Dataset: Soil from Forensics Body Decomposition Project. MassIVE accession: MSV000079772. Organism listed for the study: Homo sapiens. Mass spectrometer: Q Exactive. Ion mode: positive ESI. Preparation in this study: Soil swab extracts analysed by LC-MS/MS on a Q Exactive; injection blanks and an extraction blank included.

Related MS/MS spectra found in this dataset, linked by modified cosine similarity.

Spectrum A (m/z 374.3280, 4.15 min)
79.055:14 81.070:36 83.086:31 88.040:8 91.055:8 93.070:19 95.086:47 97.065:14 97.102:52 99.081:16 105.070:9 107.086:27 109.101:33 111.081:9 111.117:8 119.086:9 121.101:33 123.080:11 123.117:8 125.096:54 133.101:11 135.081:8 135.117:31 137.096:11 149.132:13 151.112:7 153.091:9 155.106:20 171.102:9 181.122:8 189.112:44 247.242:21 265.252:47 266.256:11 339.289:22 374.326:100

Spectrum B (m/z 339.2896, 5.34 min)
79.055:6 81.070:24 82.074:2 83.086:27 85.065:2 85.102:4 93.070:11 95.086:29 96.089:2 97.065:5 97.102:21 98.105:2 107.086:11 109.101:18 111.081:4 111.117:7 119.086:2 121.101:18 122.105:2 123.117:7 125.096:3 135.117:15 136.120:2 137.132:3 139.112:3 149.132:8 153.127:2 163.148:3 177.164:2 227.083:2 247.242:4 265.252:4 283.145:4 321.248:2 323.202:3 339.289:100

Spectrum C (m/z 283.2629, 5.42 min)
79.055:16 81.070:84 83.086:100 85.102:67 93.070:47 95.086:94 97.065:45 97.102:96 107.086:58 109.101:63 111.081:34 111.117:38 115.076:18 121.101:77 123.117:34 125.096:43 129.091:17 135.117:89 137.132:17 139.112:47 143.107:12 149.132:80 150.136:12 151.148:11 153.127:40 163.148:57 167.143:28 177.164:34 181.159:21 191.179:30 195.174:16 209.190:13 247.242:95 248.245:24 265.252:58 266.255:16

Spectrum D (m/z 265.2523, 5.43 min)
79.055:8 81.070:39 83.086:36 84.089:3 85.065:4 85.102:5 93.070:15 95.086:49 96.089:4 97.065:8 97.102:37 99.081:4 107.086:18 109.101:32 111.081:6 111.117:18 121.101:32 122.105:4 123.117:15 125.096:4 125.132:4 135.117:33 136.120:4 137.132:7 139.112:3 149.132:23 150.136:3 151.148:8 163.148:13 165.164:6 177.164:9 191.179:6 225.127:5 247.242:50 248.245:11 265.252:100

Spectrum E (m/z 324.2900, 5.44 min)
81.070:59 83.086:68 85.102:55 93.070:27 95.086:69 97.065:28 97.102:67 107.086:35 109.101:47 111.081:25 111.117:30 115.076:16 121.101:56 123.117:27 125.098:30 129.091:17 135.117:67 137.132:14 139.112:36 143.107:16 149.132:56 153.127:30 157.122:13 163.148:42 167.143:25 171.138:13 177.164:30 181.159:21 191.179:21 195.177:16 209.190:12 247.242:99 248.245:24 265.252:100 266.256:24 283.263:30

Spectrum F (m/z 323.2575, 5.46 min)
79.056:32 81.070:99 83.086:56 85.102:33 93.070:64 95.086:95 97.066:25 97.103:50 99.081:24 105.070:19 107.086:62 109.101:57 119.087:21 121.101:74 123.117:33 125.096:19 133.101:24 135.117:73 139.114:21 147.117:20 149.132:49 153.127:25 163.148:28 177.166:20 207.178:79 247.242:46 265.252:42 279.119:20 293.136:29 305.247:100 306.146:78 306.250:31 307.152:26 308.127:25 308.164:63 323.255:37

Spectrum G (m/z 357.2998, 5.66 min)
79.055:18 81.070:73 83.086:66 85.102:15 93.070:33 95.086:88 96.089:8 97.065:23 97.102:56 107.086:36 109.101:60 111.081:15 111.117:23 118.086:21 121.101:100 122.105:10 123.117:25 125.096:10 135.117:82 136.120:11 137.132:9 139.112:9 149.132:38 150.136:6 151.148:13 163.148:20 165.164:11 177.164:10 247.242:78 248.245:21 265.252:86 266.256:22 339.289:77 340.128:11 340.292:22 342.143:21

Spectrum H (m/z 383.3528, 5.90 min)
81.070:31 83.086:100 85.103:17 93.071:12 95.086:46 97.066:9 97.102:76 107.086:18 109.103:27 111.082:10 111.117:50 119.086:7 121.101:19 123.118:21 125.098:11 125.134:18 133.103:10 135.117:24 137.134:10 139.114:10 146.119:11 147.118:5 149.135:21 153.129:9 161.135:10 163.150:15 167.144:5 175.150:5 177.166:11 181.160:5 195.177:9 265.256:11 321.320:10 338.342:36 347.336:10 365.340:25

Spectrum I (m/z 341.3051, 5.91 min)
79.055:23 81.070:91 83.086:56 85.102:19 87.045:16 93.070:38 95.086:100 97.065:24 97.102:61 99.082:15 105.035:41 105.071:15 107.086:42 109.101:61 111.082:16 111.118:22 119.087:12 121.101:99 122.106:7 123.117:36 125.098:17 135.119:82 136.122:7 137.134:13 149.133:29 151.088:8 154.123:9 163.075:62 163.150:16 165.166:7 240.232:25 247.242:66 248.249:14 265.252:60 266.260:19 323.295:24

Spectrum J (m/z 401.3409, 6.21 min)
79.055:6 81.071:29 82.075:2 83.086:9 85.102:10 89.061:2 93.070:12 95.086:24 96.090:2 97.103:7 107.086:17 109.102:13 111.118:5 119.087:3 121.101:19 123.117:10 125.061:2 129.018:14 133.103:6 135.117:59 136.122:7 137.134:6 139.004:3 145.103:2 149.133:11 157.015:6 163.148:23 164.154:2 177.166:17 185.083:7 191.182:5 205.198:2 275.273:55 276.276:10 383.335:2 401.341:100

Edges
G = D +C3H8O3 (92.047)
G = I +O (15.995)
G = F +CH6O (34.042)
A = G +H3N (17.028)
B = D +C3H6O2 (74.037)
C = D +H2O (18.011)
E = D +C2H5NO (59.038)
H = D +C6H14O2 (118.100)
J = D +C9H12O (136.089)

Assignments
G: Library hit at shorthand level: MG 18:1 | C21H40O4 | [M+H]+. Belongs to monoacylglycerol.
D: Composition C18H33O+; not identified further. Class: Fatty Acyls. Confidence 1.00. May be an in-source fragment of C.
I: Composition C21H41O3+; not identified further. Class: Fatty Acyls.
F: Main product ions: 305.247 C20H33O2+, 135.117 C10H15+, 107.086 C8H11+, 95.086 C7H11+, 93.070 C7H9+, 81.070 C6H9+. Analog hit: FA 18:1;O2 | [M+H-H2O]+ | delta +26.0157 | +C2H2. Ion formula C20H35O3+. The scaffold is a hypothesis.
A: Best ion formula, uncertain: C21H44NO4+.
B: Composition C21H39O3+; not identified further. Class: Glycerolipids.
C: Composition C18H35O2+; not identified further.
E: Peaks explained: 265.252 C18H33O+, 247.242 C18H31+, 95.086 C7H11+. Composition C20H38NO2+; not identified further. Confidence 0.98.
H: Composition C24H47O3+; not identified further. Class: Fatty Acyls.
J: Composition C27H45O2+; not identified further. Confidence 0.99.
